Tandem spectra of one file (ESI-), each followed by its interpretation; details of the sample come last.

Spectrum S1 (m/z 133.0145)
59.0138 2
71.0139 85 C3H3O2- loss of CH2O3
72.9931 19 C2HO3- loss of C2H4O2
87.0088 2
89.0245 9 C3H5O3- loss of CO2
115.0039 100 C4H3O4- loss of H2O
116.0070 3
133.0144 18 C4H5O5- (precursor)
Interpretation: Composition C4H5O5-; not identified further. Likely class: Hydroxy acids and derivatives. Estimated probability 1.00. Energy setting: 27.5.

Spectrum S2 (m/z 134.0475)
65.0145 1
68.0253 1
92.0256 13 C4H2N3- loss of CH2N2
107.0365 46 C4H3N4- loss of HCN
108.0400 2
134.0475 100 C5H4N5- (precursor)
Interpretation: Best structure, with high confidence: Adenine, Nc1nc[nH]c2ncnc1-2 (C5H5N5, [M-H]-). Estimated probability 0.95. Energy setting: 27.5.
Possible structures for C5H5N5 [M-H]- (probability): 95% Adenine, Nc1nc[nH]c2ncnc1-2 | 5% none of these

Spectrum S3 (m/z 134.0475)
65.0144 2 C3HN2- loss of C2H3N3
92.0256 14 C4H2N3- loss of CH2N2
107.0365 42 C4H3N4- loss of HCN
108.0400 1
134.0475 100 C5H4N5- (precursor)
Interpretation: Best structure, with high confidence: Adenine, Nc1nc[nH]c2ncnc1-2 (C5H5N5, [M-H]-). Estimated probability 0.95. Energy setting: 27.5.
Possible structures for C5H5N5 [M-H]- (probability): 95% Adenine, Nc1nc[nH]c2ncnc1-2 | 5% none of these

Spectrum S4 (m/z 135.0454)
53.0010 1
79.9115 1
89.0399 2 C7H5- loss of CH2O2
91.0557 1 C7H7- loss of CO2
93.0347 2 C6H5O- loss of C2H2O
99.9265 1
106.0423 1 C7H6O-•
106.9263 1
107.0505 4 C7H7O- loss of CO
108.0217 1 C6H4O2-•
117.0346 2 C8H5O- loss of H2O
135.0454 100 C8H7O2- (precursor)
Interpretation: Composition C8H7O2-; not identified further. Likely class: Benzene and substituted derivatives. Estimated probability 1.00. Energy setting: 27.5.

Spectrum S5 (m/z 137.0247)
65.0396 2 C5H5- loss of C2O3
81.0347 5 C5H5O- loss of C2O2
91.0190 2
93.0347 86 C6H5O- loss of CO2
94.0379 6
108.0219 13 C6H4O2-•
109.0298 6 C6H5O2- loss of CO
119.0140 2
123.0328 2
137.0246 100 C7H5O3- (precursor)
Interpretation: [M-H]-, C7H6O3, O=C(O)c1ccc(O)cc1, 4-Hydroxybenzoic acid [level 2]. Belongs to Benzenoids > Benzene and substituted derivatives. Energy setting: 27.5.

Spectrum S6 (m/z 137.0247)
93.0347 100 C6H5O- loss of CO2
94.0381 5
108.0220 2
123.0328 4
137.0248 7 C7H5O3- (precursor)
Interpretation: Ion C7H5O3-, likely [M-H]- of C7H6O3; structure open. Estimated probability 0.99. Energy setting: 27.5.
Possible structures for C7H6O3 [M-H]- (probability): 31% Salicylic acid, O=C(O)c1ccccc1O | 11% 3-hydroxybenzoic acid, O=C(O)c1cccc(O)c1 | 10% 4-Hydroxybenzoic acid, O=C(O)c1ccc(O)cc1 | 48% none of these

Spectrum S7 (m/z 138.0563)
95.0508 3
108.0218 42 C6H4O2-•
109.0166 2
109.0250 2
111.0086 3
122.0249 3
123.0328 81 C6H5NO2-•
124.0362 7
138.0562 100 C7H8NO2- (precursor)
Interpretation: Composition C7H8NO2-; not identified further. Estimated probability 1.00. Energy setting: 27.5.

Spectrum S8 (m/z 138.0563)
80.0268 4
95.0503 2
108.0218 13 C6H4O2-•
122.0249 2
123.0328 76 C6H5NO2-•
124.0365 6
138.0563 100 C7H8NO2- (precursor)
Interpretation: Composition C7H8NO2-; not identified further. Estimated probability 1.00. Energy setting: 27.5.

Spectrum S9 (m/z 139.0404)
80.0268 100 C5H4O-•
81.0302 8
83.0505 7 C5H7O- loss of C2O2
90.9384 7
93.0346 8 C6H5O- loss of CH2O2
95.0505 56 C6H7O- loss of CO2
110.0249 8
111.0087 9 C5H3O3- loss of C2H4
125.0120 15
Interpretation: Composition C7H7O3-; not identified further. Estimated probability 0.97. Energy setting: 27.5.

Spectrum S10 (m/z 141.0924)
55.0188 3 C3H3O- loss of C5H10O
59.0139 6 C2H3O2- loss of C6H10
68.9982 35 C3HO2- loss of C5H12
71.9546 1
84.9189 1
85.0294 2 C4H5O2- loss of C4H8
95.0865 3 C7H11- loss of CH2O2
99.9258 2
111.0815 6 C7H11O- loss of CH2O
113.0975 1
137.1404 1
141.0923 100 C8H13O2- (precursor)
Interpretation: Composition C8H13O2-; not identified further. Likely class: Fatty Acyls. Estimated probability 1.00. Energy setting: 27.5.

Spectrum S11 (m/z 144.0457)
69.0275 3
99.0816 1
116.0507 3 C8H6N- loss of CO
117.0349 1 C8H5O- loss of HCN
126.0351 2
142.0301 1
144.0457 100 C9H6NO- (precursor)
Interpretation: Ion C9H6NO-, likely [M-H]- of C9H7NO; structure open. Likely class: Indoles and derivatives. Estimated probability 0.94. Energy setting: 27.5.

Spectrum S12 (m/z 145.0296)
117.0348 100 C8H5O- loss of CO
118.0381 6
145.0299 31 C9H5O2- (precursor)
Interpretation: Ion C9H5O2-, likely [M-H]- of C9H6O2; structure open. Estimated probability 0.98. Energy setting: 27.5.
Possible structures for C9H6O2 [M-H]- (probability): 18% 4-hydroxyinden-1-one, O=C1C=Cc2c(O)cccc21 | 10% 2-hydroxyinden-1-one, O=C1C(O)=Cc2ccccc21 | 8% Coumarin, O=c1ccc2ccccc2o1 | 64% none of these

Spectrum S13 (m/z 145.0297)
89.0399 2
117.0348 100 C8H5O- loss of CO
118.0380 7
145.0297 29 C9H5O2- (precursor)
Interpretation: Ion C9H5O2-, likely [M-H]- of C9H6O2; structure open. Estimated probability 0.98. Energy setting: 27.5.
Possible structures for C9H6O2 [M-H]- (probability): 18% 4-hydroxyinden-1-one, O=C1C=Cc2c(O)cccc21 | 10% 2-hydroxyinden-1-one, O=C1C(O)=Cc2ccccc21 | 8% Coumarin, O=c1ccc2ccccc2o1 | 64% none of these

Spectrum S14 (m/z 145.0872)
97.0661 6 C6H9O- loss of CH4O2
99.0817 100 C6H11O- loss of CH2O2
100.0849 5
117.0347 2
127.0768 3
145.0872 30 C7H13O3- (precursor)
Interpretation: Composition C7H13O3-; not identified further. Estimated probability 1.00. Energy setting: 27.5.

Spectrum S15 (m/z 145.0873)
97.0661 4
99.0817 100 C6H11O- loss of CH2O2
100.0850 5
145.0872 27 C7H13O3- (precursor)
Interpretation: Composition C7H13O3-; not identified further. Estimated probability 1.00. Energy setting: 27.5.

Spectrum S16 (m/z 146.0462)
59.0137 4
71.0138 4
85.0295 2
102.0562 100 C4H8NO2- loss of CO2
103.0595 3
128.0356 35 C5H6NO3- loss of H2O
146.0461 9 C5H8NO4- (precursor)
Interpretation: Level 4: C5H9NO4 | [M-H]-. Energy setting: 27.5.

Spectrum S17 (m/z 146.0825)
59.0137 27 C2H3O2- loss of C4H9NO
71.0138 28 C3H3O2- loss of C3H9NO
71.0503 96 C4H7O- loss of C2H5NO2
72.8916 9
83.0141 9 C4H3O2- loss of C2H9NO
90.9999 10
99.0453 28 C5H7O2- loss of CH5NO
102.0562 100 C4H8NO2- loss of C2H4O
116.0722 9 C5H10NO2- loss of CH2O
118.0301 22
119.0251 10
128.0356 29
134.9249 11
136.0002 10
140.0248 10
146.0824 29 C6H12NO3- (precursor)
Interpretation: Ion C6H12NO3-, likely [M-H]- of C6H13NO3; structure open. Estimated probability 0.96. Energy setting: 27.5.

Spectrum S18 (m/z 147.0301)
57.0347 29 C3H5O- loss of C2H2O4
58.0373 4
59.0139 38 C2H3O2- loss of C3H4O3
68.9761 5
71.0137 17
71.0502 18
72.9932 23
73.0295 32
75.0087 13
85.0296 100 C4H5O2- loss of CH2O3
87.0089 65 C3H3O3- loss of C2H4O2
99.0090 8
101.0245 9 C4H5O3- loss of CH2O2
103.0404 14 C4H7O3- loss of CO2
103.0595 9
129.0195 35 C5H5O4- loss of H2O
147.0307 29 C5H7O5- (precursor)
Interpretation: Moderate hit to Citramalic acid, CC(O)(CC(=O)O)C(=O)O; C5H8O5 as [M-H]-. The formula is firmer than the structure. (Lipids and lipid-like molecules > Fatty Acyls). Energy setting: 27.5.

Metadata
Study organism: Lygodium japonicum
Mass spectrometer: Q Exactive
Title: Reference metabolome of Lygodium japonicum, several tissues, redundant spectra removed
